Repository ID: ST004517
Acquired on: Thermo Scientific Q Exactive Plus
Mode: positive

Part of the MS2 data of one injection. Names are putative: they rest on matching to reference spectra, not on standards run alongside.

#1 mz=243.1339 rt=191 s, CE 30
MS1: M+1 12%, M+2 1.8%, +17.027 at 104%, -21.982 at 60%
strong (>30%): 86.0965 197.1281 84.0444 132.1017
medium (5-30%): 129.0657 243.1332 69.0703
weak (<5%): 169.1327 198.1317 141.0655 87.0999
Level 3: related to the [M+H]+ ion of Pyroglutamylvaline, CC(C)C(NC(=O)C1CCC(=O)N1)C(=O)O, with +CH2 (+14.0157 Da). 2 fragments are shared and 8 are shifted. Ion C11H19N2O4+, neutral C11H18N2O4. Likely change: one more CH2 (methylated form or homolog). The link is tentative.
Annotated peaks: m/z 243.1332 C11H19N2O4+ (precursor) | m/z 197.1281 C10H17N2O2+ | m/z 169.1327 C9H17N2O+ | m/z 132.1017 C6H14NO2+ | m/z 129.0657 C5H9N2O2+ | m/z 86.0965 C5H12N+ | m/z 84.0444 C4H6NO+ | m/z 69.0703 C5H9+

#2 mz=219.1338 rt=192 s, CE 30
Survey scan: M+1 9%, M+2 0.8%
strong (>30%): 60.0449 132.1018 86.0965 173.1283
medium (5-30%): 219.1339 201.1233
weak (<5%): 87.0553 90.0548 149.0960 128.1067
Neutral formula C9H18N2O4 ([M+H]+); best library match Serylleucine, SMILES CC(C)CC(NC(=O)C(N)CO)C(=O)O. Regioisomers cannot be ruled out by MS2.
Annotated peaks: m/z 219.1339 C9H19N2O4+ (precursor) | m/z 201.1233 C9H17N2O3+ | m/z 173.1283 C8H17N2O2+ | m/z 132.1018 C6H14NO2+ | m/z 128.1067 C7H14NO+ | m/z 90.0548 C3H8NO2+ | m/z 87.0553 C3H7N2O+ | m/z 86.0965 C5H12N+ | m/z 60.0449 C2H6NO+

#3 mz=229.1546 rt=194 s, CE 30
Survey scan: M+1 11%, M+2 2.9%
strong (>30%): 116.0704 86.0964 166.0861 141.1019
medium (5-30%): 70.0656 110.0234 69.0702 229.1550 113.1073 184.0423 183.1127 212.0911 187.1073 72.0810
Ion C11H21N2O3+, likely [M+H]+ of C11H20N2O3; structure open. Likely class: Carboxylic acids and derivatives. Estimated probability 0.97.
Structure candidates for C11H20N2O3 [M+H]+, most likely first: 18% H-Ile-Pro-OH, CCC(C)C(N)C(=O)N1CCCC1C(=O)O | 10% Leucylproline, CC(C)CC(N)C(=O)N1CCCC1C(=O)O | 72% none of these
Annotated peaks: m/z 229.1550 C11H21N2O3+ (precursor) | m/z 187.1073 C8H15N2O3+ | m/z 183.1127 C9H15N2O2+ | m/z 166.0861 C9H12NO2+ | m/z 141.1019 C7H13N2O+ | m/z 116.0704 C5H10NO2+ | m/z 113.1073 C6H13N2+ | m/z 110.0234 C5H4NO2+ | m/z 86.0964 C5H12N+ | m/z 72.0810 C4H10N+ | m/z 70.0656 C4H8N+ | m/z 69.0702 C5H9+

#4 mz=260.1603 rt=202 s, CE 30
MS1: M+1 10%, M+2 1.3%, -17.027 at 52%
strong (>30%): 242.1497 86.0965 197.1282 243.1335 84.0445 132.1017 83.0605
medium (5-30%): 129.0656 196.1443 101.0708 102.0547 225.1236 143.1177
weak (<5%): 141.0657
Level 3: related to the [M+H]+ ion of gamma-Glutamylleucine, CC(C)CC(NC(=O)CCC(N)C(=O)O)C(=O)O, with +HN -O (-0.9840 Da). (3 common, 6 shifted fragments) So [M+H]+ of C11H21N3O4. The link is tentative.
Annotated peaks: m/z 243.1335 C11H19N2O4+ | m/z 242.1497 C11H20N3O3+ | m/z 197.1282 C10H17N2O2+ | m/z 141.0657 C6H9N2O2+ | m/z 132.1017 C6H14NO2+ | m/z 129.0656 C5H9N2O2+ | m/z 102.0547 C4H8NO2+ | m/z 101.0708 C4H9N2O+ | m/z 86.0965 C5H12N+ | m/z 84.0445 C4H6NO+ | m/z 83.0605 C4H7N2+

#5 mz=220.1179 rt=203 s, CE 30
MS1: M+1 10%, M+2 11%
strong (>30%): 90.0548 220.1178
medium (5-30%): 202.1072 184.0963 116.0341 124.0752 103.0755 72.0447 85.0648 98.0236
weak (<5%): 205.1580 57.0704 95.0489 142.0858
[M+H]+, C9H17NO5, CC(C)(CO)C(O)C(=O)NCCC(=O)O, pantothenic acid [level 2].
Annotated peaks: m/z 220.1178 C9H18NO5+ (precursor) | m/z 202.1072 C9H16NO4+ | m/z 184.0963 C9H14NO3+ | m/z 142.0858 C7H12NO2+ | m/z 124.0752 C7H10NO+ | m/z 116.0341 C4H6NO3+ (piece *C(=O)NCCC(=O)O) | m/z 103.0755 C5H11O2+ (piece *C(O)C(C)(C)CO) | m/z 98.0236 C4H4NO2+ | m/z 95.0489 C6H7O+ | m/z 90.0548 C3H8NO2+ | m/z 85.0648 C5H9O+ | m/z 72.0447 C3H6NO+ | m/z 57.0704 C4H9+

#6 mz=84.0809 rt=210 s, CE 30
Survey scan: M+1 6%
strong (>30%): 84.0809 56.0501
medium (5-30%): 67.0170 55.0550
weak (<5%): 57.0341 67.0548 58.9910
The ion is C5H10N+. May be an in-source fragment. Estimated probability 1.00.
Annotated peaks: m/z 84.0809 C5H10N+ (precursor) | m/z 67.0548 C5H7+ | m/z 56.0501 C3H6N+ | m/z 55.0550 C4H7+

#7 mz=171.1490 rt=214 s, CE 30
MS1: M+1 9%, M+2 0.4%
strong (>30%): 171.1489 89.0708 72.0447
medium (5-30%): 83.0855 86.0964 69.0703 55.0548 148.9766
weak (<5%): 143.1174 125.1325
Ion C9H19N2O+, likely [M+H]+ of C9H18N2O; structure open. Estimated probability 0.93.
Structure candidates for C9H18N2O [M+H]+, most likely first: 22% 3-Cyclohexyl-1,1-dimethylurea, CN(C)C(=O)NC1CCCCC1 | 78% none of these
Annotated peaks: m/z 171.1489 C9H19N2O+ (precursor) | m/z 143.1174 C7H15N2O+ | m/z 89.0708 C3H9N2O+ | m/z 86.0964 C5H12N+ | m/z 83.0855 C6H11+ | m/z 72.0447 C3H6NO+ | m/z 69.0703 C5H9+ | m/z 55.0548 C4H7+

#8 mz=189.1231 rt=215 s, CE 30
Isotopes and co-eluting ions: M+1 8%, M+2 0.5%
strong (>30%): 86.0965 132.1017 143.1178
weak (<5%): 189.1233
Ion C8H17N2O3+, likely [M+H]+ of C8H16N2O3; structure open. Likely class: Carboxylic acids and derivatives. Estimated probability 0.98.
Structure candidates for C8H16N2O3 [M+H]+, most likely first: 16% Gly-Ile, CCC(C)C(NC(=O)CN)C(=O)O | 12% Gly-Leu, CC(C)CC(NC(=O)CN)C(=O)O | 72% none of these
Annotated peaks: m/z 189.1233 C8H17N2O3+ (precursor) | m/z 143.1178 C7H15N2O+ | m/z 132.1017 C6H14NO2+ | m/z 86.0965 C5H12N+

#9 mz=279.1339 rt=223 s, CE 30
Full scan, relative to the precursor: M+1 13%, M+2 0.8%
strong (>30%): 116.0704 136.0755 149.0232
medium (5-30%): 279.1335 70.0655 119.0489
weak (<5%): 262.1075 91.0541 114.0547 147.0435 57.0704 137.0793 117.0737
[M+H]+ of tyrosyl-proline (C14H18N2O4); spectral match. NC(Cc1ccc(O)cc1)C(=O)N1CCCC1C(=O)O. Belongs to Organic acids and derivatives > Carboxylic acids and derivatives.
Annotated peaks: m/z 279.1335 C14H19N2O4+ (precursor) | m/z 262.1075 C14H16NO4+ | m/z 149.0232 C8H5O3+ | m/z 147.0435 C9H7O2+ | m/z 136.0755 C8H10NO+ tyrosine immonium | m/z 119.0489 C8H7O+ | m/z 116.0704 C5H10NO2+ (piece *N1CCCC1C(=O)O) | m/z 114.0547 C5H8NO2+ (piece *N1CCCC1C(=O)O) | m/z 91.0541 C7H7+ benzyl/tropylium | m/z 70.0655 C4H8N+ pyrrolinium (proline/pyrrolidine immonium)

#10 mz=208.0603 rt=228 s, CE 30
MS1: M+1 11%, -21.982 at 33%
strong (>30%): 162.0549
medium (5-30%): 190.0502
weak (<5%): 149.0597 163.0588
Ion C10H10NO4+, likely [M+H]+ of C10H9NO4; structure open. Estimated probability 0.91.
Annotated peaks: m/z 190.0502 C10H8NO3+ | m/z 162.0549 C9H8NO2+

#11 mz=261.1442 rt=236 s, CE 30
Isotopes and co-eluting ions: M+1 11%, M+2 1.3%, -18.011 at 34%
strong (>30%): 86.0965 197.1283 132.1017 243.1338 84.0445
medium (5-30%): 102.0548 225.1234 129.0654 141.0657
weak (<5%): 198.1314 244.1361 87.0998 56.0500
Ion C11H21N2O5+, likely [M+H]+ of C11H20N2O5; structure open. Estimated probability 0.98.
Structure candidates for C11H20N2O5 [M+H]+, most likely first: 43% glutamylisoleucine, CCC(C)C(NC(=O)C(N)CCC(=O)O)C(=O)O | 3% Glu-Leu, CC(C)CC(NC(=O)C(N)CCC(=O)O)C(=O)O | 3% gamma-Glu-Ile, CCC(C)C(NC(=O)CCC(N)C(=O)O)C(=O)O | 51% none of these
Annotated peaks: m/z 243.1338 C11H19N2O4+ | m/z 225.1234 C11H17N2O3+ | m/z 197.1283 C10H17N2O2+ | m/z 141.0657 C6H9N2O2+ | m/z 132.1017 C6H14NO2+ | m/z 129.0654 C5H9N2O2+ | m/z 102.0548 C4H8NO2+ | m/z 86.0965 C5H12N+ | m/z 84.0445 C4H6NO+

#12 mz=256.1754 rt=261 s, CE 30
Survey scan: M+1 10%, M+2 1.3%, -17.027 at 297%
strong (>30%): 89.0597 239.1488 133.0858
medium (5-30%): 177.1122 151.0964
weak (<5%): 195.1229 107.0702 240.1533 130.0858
[M+NH4]+ of C10H22O6: pentaethylene glycol, OCCOCCOCCOCCOCCO. Estimated probability 0.91.
Structure candidates for C10H22O6 [M+NH4]+, most likely first: 91% pentaethylene glycol, OCCOCCOCCOCCOCCO | 9% none of these
Annotated peaks: m/z 239.1488 C10H23O6+ | m/z 195.1229 C8H19O5+ (piece *OCCOCCOCCOCCO) | m/z 177.1122 C8H17O4+ (piece *CCOCCOCCOCCO) | m/z 151.0964 C6H15O4+ (piece *OCCOCCOCCO) | m/z 89.0597 C4H9O2+ (piece *CCOCCO)

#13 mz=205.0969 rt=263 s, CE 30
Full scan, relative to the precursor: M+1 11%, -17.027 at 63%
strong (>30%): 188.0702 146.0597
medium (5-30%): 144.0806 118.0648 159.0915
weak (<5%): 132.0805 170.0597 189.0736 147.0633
Putatively Tryptophan (C11H12N2O2, [M+H]+): NC(Cc1c[nH]c2ccccc12)C(=O)O The spectrum does not separate it from O=C(O)CNCc1c[nH]c2ccccc12. Belongs to Organoheterocyclic compounds / Indoles and derivatives.
Annotated peaks: m/z 188.0702 C11H10NO2+ | m/z 170.0597 C11H8NO+ | m/z 159.0915 C10H11N2+ | m/z 146.0597 C9H8NO+ | m/z 144.0806 C10H10N+ | m/z 132.0805 C9H10N+ | m/z 118.0648 C8H8N+

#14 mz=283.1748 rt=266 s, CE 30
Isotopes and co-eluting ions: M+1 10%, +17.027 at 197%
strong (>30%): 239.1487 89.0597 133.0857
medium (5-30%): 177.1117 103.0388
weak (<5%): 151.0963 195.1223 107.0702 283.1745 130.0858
Tentative: Hexaethylene glycol (C12H26O7, [M+H]+), OCCOCCOCCOCCOCCOCCO, or a close isomer.
Annotated peaks: m/z 283.1745 C12H27O7+ (precursor) | m/z 239.1487 C10H23O6+ | m/z 195.1223 C8H19O5+ | m/z 177.1117 C8H17O4+ | m/z 151.0963 C6H15O4+ | m/z 89.0597 C4H9O2+

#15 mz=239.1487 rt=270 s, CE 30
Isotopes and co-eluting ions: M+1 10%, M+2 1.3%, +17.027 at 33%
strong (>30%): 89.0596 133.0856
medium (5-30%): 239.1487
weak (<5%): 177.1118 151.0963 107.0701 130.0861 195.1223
The ion is C10H23O6+. Likely class: Organooxygen compounds. Estimated probability 1.00.
Annotated peaks: m/z 239.1487 C10H23O6+ (precursor) | m/z 89.0596 C4H9O2+

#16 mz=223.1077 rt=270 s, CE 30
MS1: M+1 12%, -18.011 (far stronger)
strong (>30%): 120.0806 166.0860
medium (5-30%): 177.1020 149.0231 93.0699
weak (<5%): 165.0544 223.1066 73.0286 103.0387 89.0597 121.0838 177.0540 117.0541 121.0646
[M+H]+, C11H14N2O3, C(N)C(=O)NC(Cc1ccccc1)C(=O)O, Glycyl-L-phenylalanine [level 2].
Annotated peaks: m/z 223.1066 C11H15N2O3+ (precursor) | m/z 177.1020 C10H13N2O+ | m/z 166.0860 C9H12NO2+ (piece *NC(Cc1ccccc1)C(=O)O) | m/z 165.0544 C9H9O3+ | m/z 120.0806 C8H10N+ phenylalanine immonium | m/z 93.0699 C7H9+ (piece *Cc1ccccc1)

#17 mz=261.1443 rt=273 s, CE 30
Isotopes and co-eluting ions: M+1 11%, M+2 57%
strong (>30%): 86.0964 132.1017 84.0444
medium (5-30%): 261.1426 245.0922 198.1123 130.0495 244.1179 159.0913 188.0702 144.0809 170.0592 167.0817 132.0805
C11H20N2O5, [M+H]+: gamma-Glutamylleucine or an isomer (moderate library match). CC(C)CC(NC(=O)CCC(N)C(=O)O)C(=O)O. Compound class: Carboxylic acids and derivatives.
Annotated peaks: m/z 261.1426 C11H21N2O5+ (precursor) | m/z 244.1179 C11H18NO5+ | m/z 198.1123 C10H16NO3+ | m/z 132.1017 C6H14NO2+ | m/z 130.0495 C5H8NO3+ | m/z 86.0964 C5H12N+ | m/z 84.0444 C4H6NO+

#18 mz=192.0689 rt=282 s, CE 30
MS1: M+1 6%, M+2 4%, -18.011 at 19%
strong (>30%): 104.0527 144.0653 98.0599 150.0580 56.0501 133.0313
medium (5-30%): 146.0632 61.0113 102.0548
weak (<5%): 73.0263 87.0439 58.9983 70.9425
Level 2: N-acetyl-dl-methionine | C7H13NO3S | [M+H]+ | S(C)CCC(NC(C)=O)C(=O)O Ambiguous: CCCC(=O)NC(CS)C(=O)O fits too. Class: Carboxylic acids and derivatives.
Annotated peaks: m/z 150.0580 C5H12NO2S+ | m/z 146.0632 C6H12NOS+ | m/z 144.0653 C6H10NO3+ | m/z 133.0313 C5H9O2S+ | m/z 104.0527 C4H10NS+ | m/z 102.0548 C4H8NO2+ | m/z 98.0599 C5H8NO+ | m/z 61.0113 C2H5S+ | m/z 56.0501 C3H6N+

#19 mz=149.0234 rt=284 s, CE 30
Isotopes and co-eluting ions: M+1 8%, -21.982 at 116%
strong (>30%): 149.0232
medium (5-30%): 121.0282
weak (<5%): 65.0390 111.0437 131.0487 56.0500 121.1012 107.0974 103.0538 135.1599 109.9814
The ion is C8H5O3+. Estimated probability 1.00.
Annotated peaks: m/z 149.0232 C8H5O3+ (precursor) | m/z 121.0282 C7H5O2+ | m/z 65.0390 C5H5+

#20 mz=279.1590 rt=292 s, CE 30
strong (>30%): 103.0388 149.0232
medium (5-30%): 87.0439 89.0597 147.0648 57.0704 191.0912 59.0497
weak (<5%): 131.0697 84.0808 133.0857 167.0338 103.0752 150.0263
Ion C16H23O4+, likely [M+H]+ of C16H22O4; structure open. Likely class: Benzene and substituted derivatives. Estimated probability 0.93.
Structure candidates for C16H22O4 [M+H]+, most likely first: 24% Diisobutyl phthalate, CC(C)COC(=O)c1ccccc1C(=O)OCC(C)C | 20% Dibutyl phthalate, CCCCOC(=O)c1ccccc1C(=O)OCCCC | 4% di-sec-butyl phthalate, CCC(C)OC(=O)c1ccccc1C(=O)OC(C)CC | 4% Octyl hydrogen phthalate, CCCCCCCCOC(=O)c1ccccc1C(=O)O | 48% none of these
Annotated peaks: m/z 149.0232 C8H5O3+ | m/z 147.0648 C6H11O4+ | m/z 131.0697 C6H11O3+ | m/z 103.0388 C4H7O3+ | m/z 87.0439 C4H7O2+ | m/z 59.0497 C3H7O+ | m/z 57.0704 C4H9+
